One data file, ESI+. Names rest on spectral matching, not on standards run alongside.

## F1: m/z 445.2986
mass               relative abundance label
219.174            100                C15H23O+
109.102            73                 C8H13+
220.179            15
427.357            11
110.105            10
443.358            9
409.345            9
333.279            7                  C22H37O2+
425.342            6
149.131            6
407.331            5
428.355            5
137.097            5                  C9H13O+
163.148            4
93.070             4                  C7H9+
135.117            4
177.165            4
393.301            4
Interpretation: Ion formula C27H41O5+; adduct and structure open. (p = 0.92). tR 7.7 min.

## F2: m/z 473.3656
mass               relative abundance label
456.359            100                C30H48O3+•
473.364            63                 precursor
457.364            50
455.350            23                 C30H47O3+ (H2O lost)
441.333            20
439.359            14
191.184            11
95.087             11
187.146            11
109.101            10                 C8H13+
458.367            9
357.279            8                  C24H37O2+
437.343            8                  C30H45O2+ (2 H2O lost)
401.306            8                  C26H41O3+ (C4H8O lost)
425.347            8
181.124            8
203.177            7
121.100            7
Interpretation: Ion formula C30H49O4+; adduct and structure open. (p = 0.99). tR 8.1 min.

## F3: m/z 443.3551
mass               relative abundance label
425.342            100                C29H45O2+ (H2O lost)
443.353            52                 precursor
407.329            51                 C29H43O+ (2 H2O lost)
441.340            40
426.346            32
163.149            26
383.289            18
408.333            16
365.286            16
109.101            15                 C8H13+
123.118            15
423.361            12
203.181            12
147.117            12
283.205            12                 C20H27O+
95.085             11                 C7H11+
121.101            11
187.149            10
Interpretation: Ion formula C29H47O3+; adduct and structure open. This ion alone may not settle the call. (p = 0.94). tR 8.1 min.

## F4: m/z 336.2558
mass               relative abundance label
336.254            100                precursor
224.128            10                 C12H18NO3+
225.134            1
Interpretation: Ion formula C20H34NO3+; adduct and structure open. (p = 0.99). tR 8.3 min.

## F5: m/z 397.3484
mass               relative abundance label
397.346            100                precursor
231.174            83                 C16H23O+
395.328            35
219.173            31
213.164            26                 C16H21+
201.165            23
379.335            20                 C28H43+ (H2O lost)
313.254            17
299.237            16                 C21H31O+ (C7H14 lost)
245.191            13                 C17H25O+
163.148            12
295.242            12                 C22H31+
215.178            12
109.102            11                 C8H13+
271.204            11
187.147            11
123.118            11
243.174            10                 C17H23O+
Interpretation: Ion formula C28H45O+; adduct and structure open. (p = 0.97). tR 9.0 min.
Possible structures for C28H44O [M+H]+ (probability): 12% C=C(CCC(C)C1CCC2C3=C(CCC21C)C1(C)CCC(O)CC1=CC3)C(C)C; 88% other

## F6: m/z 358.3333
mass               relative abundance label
97.102             100                C7H13+
109.101            83                 C8H13+
341.304            72                 C21H41O3+ (NH3 lost)
111.117            70                 C8H15+
95.085             67                 C7H11+
83.086             53                 C6H11+
123.117            50
263.270            41
137.133            40                 C10H17+
81.070             35                 C6H9+
125.132            35                 C9H17+
151.149            32                 C11H19+
281.285            24                 C19H37O+ (C2H7NO2 lost)
342.311            22
165.164            20                 C12H21+
193.191            18
179.178            17
207.212            17
Interpretation: Likely formula C21H40O3 ([M+NH4]+, ion C21H44NO3+). (p = 0.94). tR 9.5 min.

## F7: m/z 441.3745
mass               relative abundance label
441.371            100                precursor
423.361            35                 C30H47O+ (H2O lost)
425.374            30
191.179            26                 C14H23+
439.354            15
217.195            12                 C16H25+
247.205            12                 C17H27O+
405.352            11                 C30H45+ (2 H2O lost)
229.196            11                 C17H25+
123.117            10
109.101            9                  C8H13+
259.205            9                  C18H27O+
203.177            9
241.193            8
424.357            8
147.081            8                  C10H11O+
195.173            8
149.131            8
Interpretation: Ion formula C30H49O2+; adduct and structure open. Likely class: Prenol lipids. (p = 0.93). tR 9.7 min.

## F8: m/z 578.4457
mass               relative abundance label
381.352            100                C28H45+
382.355            36
297.257            20                 C22H33+
161.132            9                  C12H17+
135.117            9
257.229            9
147.116            8
203.180            7
175.147            6                  C13H19+
149.133            5
163.147            5
159.116            5
189.164            5                  C14H21+
95.087             4
255.211            4
311.271            4
145.048            4
121.102            4
Interpretation: Likely formula C34H56O6 ([M+NH4]+, ion C34H60NO6+). (p = 0.99). tR 9.8 min.

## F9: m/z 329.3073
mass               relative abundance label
97.101             100                C7H13+
111.116            59                 C8H15+
83.086             56                 C6H11+
270.278            34
85.102             23                 C6H13+
125.133            22                 C9H17+
329.309            14                 precursor
71.089             13
269.276            9
112.120            6
139.145            5
153.160            5
270.311            5
313.269            5
271.283            5
183.101            5
109.102            4
99.116             4                  C7H15+
Interpretation: Ion formula C20H41O3+; adduct and structure open. This ion alone may not settle the call. (p = 0.95). tR 9.9 min.

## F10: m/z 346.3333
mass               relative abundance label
97.101             100                C7H13+
111.117            79                 C8H15+
329.303            71                 C20H41O3+ (NH3 lost)
83.086             46                 C6H11+
125.133            32                 C9H17+
330.306            21
85.103             19
269.283            16                 C18H37O+ (C2H7NO2 lost)
139.149            15
153.162            11
167.181            9
109.102            8                  C8H13+
71.085             7                  C5H11+
95.087             7
311.292            7
99.117             7                  C7H15+
239.236            6
98.106             6
Interpretation: Likely formula C20H40O3 ([M+NH4]+, ion C20H44NO3+). (p = 0.98). tR 9.9 min.

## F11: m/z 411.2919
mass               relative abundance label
203.180            100
109.101            28                 C8H13+
191.108            27
411.289            25                 precursor
147.117            24
204.182            23
395.334            19
161.134            19
97.065             17                 C6H9O+
175.149            16                 C13H19+
135.118            15
133.103            13
107.085            13                 C8H11+
409.378            13
121.101            12
149.132            11
393.353            10
119.085            10                 C9H11+
Interpretation: Ion formula C27H39O3+; adduct and structure open. (p = 0.99). tR 10.5 min.

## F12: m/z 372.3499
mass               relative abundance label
355.319            100                C22H43O3+ (NH3 lost)
97.101             75                 C7H13+
111.117            59                 C8H15+
109.101            49                 C8H13+
95.086             45                 C7H11+
123.118            33
151.148            31                 C11H19+
83.086             30                 C6H11+
137.132            30                 C10H17+
277.289            28                 C20H37+ (C2H9NO3 lost)
356.320            28
125.133            28                 C9H17+
81.070             27                 C6H9+
295.299            26                 C20H39O+ (C2H7NO2 lost)
139.146            19
165.162            13
179.182            12
193.195            11                 C14H25+
Interpretation: Likely formula C22H42O3 ([M+NH4]+, ion C22H46NO3+). (p = 0.97). tR 10.6 min.

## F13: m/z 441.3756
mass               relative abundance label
441.372            100                precursor
423.362            23                 C30H47O+ (H2O lost)
369.315            17                 C26H41O+ (C4H8O lost)
191.180            12                 C14H23+
351.304            9                  C26H39+ (C4H10O2 lost)
161.132            9                  C12H17+
187.150            9
229.195            8                  C17H25+
149.132            8
109.101            8                  C8H13+
175.145            7
177.164            7                  C13H21+
189.163            7                  C14H21+
424.364            6
135.117            6
95.086             6                  C7H11+
203.178            6
163.148            5
Interpretation: Ion formula C30H49O2+; adduct and structure open. (p = 1.00). tR 10.6 min.

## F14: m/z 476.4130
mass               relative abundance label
441.371            100                C30H49O2+ (H2O + NH3 lost)
191.180            57                 C14H23+
161.133            30                 C12H17+
175.148            27                 C13H19+
442.373            25
459.382            25                 C30H51O3+ (NH3 lost)
95.087             24
203.179            22
149.131            21
189.166            21
147.115            20
439.363            18
476.409            17                 precursor
109.102            17
119.085            16                 C9H11+
440.360            16
163.149            15
135.118            15
Interpretation: Likely formula C30H50O3 ([M+NH4]+, ion C30H54NO3+). (p = 0.95). tR 10.7 min.

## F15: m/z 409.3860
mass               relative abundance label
409.381            100                precursor
109.102            67                 C8H13+
191.179            40                 C14H23+
203.179            37
219.174            36
149.132            24
219.210            21                 C16H27+
217.194            21                 C16H25+
163.149            21
393.351            19                 C29H45+ (CH4 lost)
173.133            18                 C13H17+
205.194            18                 C15H25+
177.164            17                 C13H21+
95.086             17                 C7H11+
161.131            17
175.148            16                 C13H19+
135.116            16
123.116            16
Interpretation: Ion formula C30H49+; adduct and structure open. (p = 1.00). tR 10.8 min.
Possible structures (probability): 7% beta-amyrin, CC1(C)CCC2(C)CCC3(C)C(=CCC4C5(C)CCC(O)C(C)(C)C5CCC43C)C2C1 as [M+H-H2O]+; 6% Dammarenediol II, CC(C)=CCCC(C)(O)C1CCC2(C)C1CCC1C3(C)CCC(O)C(C)(C)C3CCC12C as [M+H-2H2O]+; 87% other

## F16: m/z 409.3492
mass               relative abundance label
109.101            100                C8H13+
219.174            73                 C15H23O+
409.344            61                 precursor
203.179            23
191.179            18                 C14H23+
219.209            15
149.132            13
163.148            12
123.116            12
393.349            11
147.117            10
161.132            10                 C12H17+
217.193            10
257.189            9
95.086             9                  C7H11+
189.165            8
391.335            8                  C29H43+ (H2O lost)
135.118            8
Interpretation: Best ion formula, uncertain: C29H45O+. This ion alone may not settle the call. (p = 0.85). tR 10.8 min.

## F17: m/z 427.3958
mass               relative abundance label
427.391            100                precursor
203.179            83
425.375            77
191.179            60                 C14H23+
109.102            53                 C8H13+
205.194            42                 C15H25+
149.132            42
409.382            42                 C30H49+ (H2O lost)
147.117            38
407.368            35
219.210            33                 C16H27+
135.116            32
161.132            32                 C12H17+
163.148            31
123.116            28
409.343            28
175.147            27
179.144            26                 C12H19O+
Interpretation: Likely formula C30H50O ([M+H]+, ion C30H51O+). (p = 0.94). tR 10.8 min.

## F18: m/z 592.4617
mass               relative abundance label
395.367            100                C29H47+
297.257            28                 C22H33+
396.369            28
257.225            11                 C19H29+
147.117            10
161.131            9
298.259            6
135.116            6
145.049            5
175.147            5
271.242            5
149.131            5
283.238            5
159.117            5                  C12H15+
163.149            4
215.179            4                  C16H23+
397.374            4
109.100            4
Interpretation: [M+NH4]+ of C35H58O6. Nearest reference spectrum Stigmasterol glucoside, CCC(C=CC(C)C1CCC2C3CC=C4CC(OC5OC(CO)C(O)C(O)C5O)CCC4(C)C3CCC12C)C(C)C; the fit is partial, so an isomer is as likely. tR 10.9 min.

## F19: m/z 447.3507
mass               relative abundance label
189.091            100                C12H13O2+
161.096            26                 C11H13O+
133.065            25                 C9H9O+
190.093            16
447.345            7                  precursor
203.180            7
161.059            5                  C10H9O2+
171.081            5                  C12H11O+
105.070            4                  C8H9+
162.097            4
147.080            3
207.099            3
411.322            3
160.051            3
109.102            2
95.049             2
143.086            2
204.181            2
Interpretation: Best ion formula, uncertain: C28H47O4+. (p = 0.58). tR 10.9 min.

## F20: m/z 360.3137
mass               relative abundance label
97.102             100                C7H13+
343.283            91                 C20H39O4+ (NH3 lost)
111.116            73                 C8H15+
125.132            45                 C9H17+
83.086             42                 C6H11+
139.148            24                 C10H19+
325.346            19
344.287            18
283.263            15                 C18H35O2+ (C2H7NO2 lost)
153.164            14                 C11H21+
85.102             12
167.179            11                 C12H23+
301.271            11
98.106             8
341.305            7
345.314            6
223.241            6                  C16H31+
163.076            6
Interpretation: Likely formula C20H38O4 ([M+NH4]+, ion C20H42NO4+). (p = 0.98). tR 11.0 min.

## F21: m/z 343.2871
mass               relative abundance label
97.101             100                C7H13+
83.086             81                 C6H11+
111.117            66                 C8H15+
125.133            35
343.283            29                 precursor
240.231            17
139.147            16
301.275            12                 C18H37O3+ (C2H2O lost)
153.165            12
283.267            12
167.177            11
85.103             10
84.089             8
98.105             8
71.087             7
241.244            7
112.122            6
223.240            6
Interpretation: Likely formula C20H38O4 ([M+H]+, ion C20H39O4+). (p = 0.97). tR 11.0 min.

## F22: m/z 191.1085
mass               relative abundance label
145.101            100                C11H13+ (CH2O2 lost)
191.108            58                 precursor
173.095            53
145.064            27                 C10H9O+ (C2H6O lost)
117.070            23                 C9H9+ (C3H6O2 lost)
131.050            22
91.056             14
163.112            10                 C11H15O+ (CO lost)
149.060            10                 C9H9O2+ (C3H6 lost)
105.070            8                  C8H9+ (C4H6O2 lost)
144.061            7
146.108            7
93.069             7                  C7H9+ (C5H6O2 lost)
121.099            6
155.082            5
146.065            5
107.084            4
149.997            4
Interpretation: Ion formula C12H15O2+; adduct and structure open. Possibly formed in the source. (p = 0.93). tR 11.3 min.

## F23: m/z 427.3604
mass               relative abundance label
427.357            100                precursor
409.346            57                 C29H45O+ (H2O lost)
425.377            44
109.102            21                 C8H13+
247.206            19                 C17H27O+
410.349            18
123.117            18
147.117            15
407.366            14
259.206            14                 C18H27O+
149.132            13
229.195            13                 C17H25+
203.180            12
95.086             11                 C7H11+
161.134            10
391.335            10                 C29H43+ (2 H2O lost)
189.165            10
191.181            9
Interpretation: Ion formula C29H47O2+; adduct and structure open. (p = 0.99). tR 11.4 min.

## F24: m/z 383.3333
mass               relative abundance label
383.331            100
365.320            47                 C27H41+ (H2O lost)
203.176            43
191.178            41                 C14H23+
205.196            32
161.133            31                 C12H17+
327.304            29                 C24H39+ (C3H4O lost)
149.137            27
95.085             26                 C7H11+
123.118            20
165.128            20                 C11H17O+
109.100            20
175.147            18
135.118            15
163.147            15
147.115            15
229.194            14                 C17H25+
159.117            13                 C12H15+
Interpretation: Ion formula C27H43O+; adduct and structure open. (p = 1.00). tR 11.4 min.

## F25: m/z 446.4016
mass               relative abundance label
411.361            100                C29H47O+ (H2O + NH3 lost)
233.190            76                 C16H25O+
429.373            65                 C29H49O2+ (NH3 lost)
203.179            62
177.162            42
412.363            40
109.103            38
245.191            37
189.091            36                 C12H13O2+
95.087             33
215.179            30                 C16H23+
147.117            28
444.384            27
409.339            21
430.379            20
145.103            20
123.118            18
107.085            18                 C8H11+
Interpretation: Likely formula C29H48O2 ([M+NH4]+, ion C29H52NO2+). (p = 0.96). tR 11.5 min.

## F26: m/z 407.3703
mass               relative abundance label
407.365            100                precursor
203.179            72
109.101            42                 C8H13+
191.179            39                 C14H23+
217.195            28                 C16H25+
161.130            26
189.163            24                 C14H21+
149.132            24
135.115            22
405.346            21
177.164            18                 C13H21+
175.148            18                 C13H19+
81.071             18                 C6H9+
205.194            17
95.086             17                 C7H11+
147.117            17
219.212            17
215.179            17                 C16H23+
Interpretation: Ion formula C30H47+; adduct and structure open. (p = 0.96). tR 11.6 min.
Possible structures for C30H50O2 [M+H-2H2O]+ (probability): 13% Betulin, C=C(C)C1CCC2(CO)CCC3(C)C(CCC4C5(C)CCC(O)C(C)(C)C5CCC43C)C12; 87% other

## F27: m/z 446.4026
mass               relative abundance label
411.361            100                C29H47O+ (H2O + NH3 lost)
412.363            35
429.373            31                 C29H49O2+ (NH3 lost)
271.207            22
393.356            16
409.382            13
427.393            13
147.115            10
444.381            10
149.131            10
88.079             9
177.164            8                  C13H21+
161.134            8
155.144            8
189.162            8
123.116            8
430.376            7
272.211            6
Interpretation: Likely formula C29H48O2 ([M+NH4]+, ion C29H52NO2+). (p = 0.95). tR 12.0 min.

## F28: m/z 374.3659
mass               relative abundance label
97.101             100                C7H13+
357.337            94                 C22H45O3+ (NH3 lost)
111.118            93                 C8H15+
125.134            46
83.086             34                 C6H11+
139.148            22                 C10H19+
358.340            20
85.103             17
297.318            16
167.181            13
195.211            11                 C14H27+
357.301            10
153.164            10                 C11H21+
181.196            9                  C13H25+
71.087             9
341.307            8
279.300            7
113.131            7
Interpretation: Likely formula C22H44O3 ([M+NH4]+, ion C22H48NO3+). (p = 0.99). tR 12.2 min.

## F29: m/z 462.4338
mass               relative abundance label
409.383            100                C30H49+ (2 H2O + NH3 lost)
191.180            47                 C14H23+
147.080            40                 C10H11O+
427.394            38                 C30H51O+ (H2O + NH3 lost)
149.132            30
135.116            29
137.132            25                 C10H17+
163.148            24
410.382            23
177.163            21                 C13H21+
109.101            21                 C8H13+
189.165            21
95.087             19
203.180            18
217.195            17                 C16H25+
123.117            15
229.193            14
259.242            14                 C19H31+
Interpretation: Likely formula C30H52O2 ([M+NH4]+, ion C30H56NO2+). (p = 0.94). tR 12.3 min.

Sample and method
Sample origin: Euphorbia hyssopifolia
Mass spectrometer: Maxis II q-TOF
Preparation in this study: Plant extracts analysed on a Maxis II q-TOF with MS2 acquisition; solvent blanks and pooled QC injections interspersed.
This injection: material: stem
Project: Various plant parts
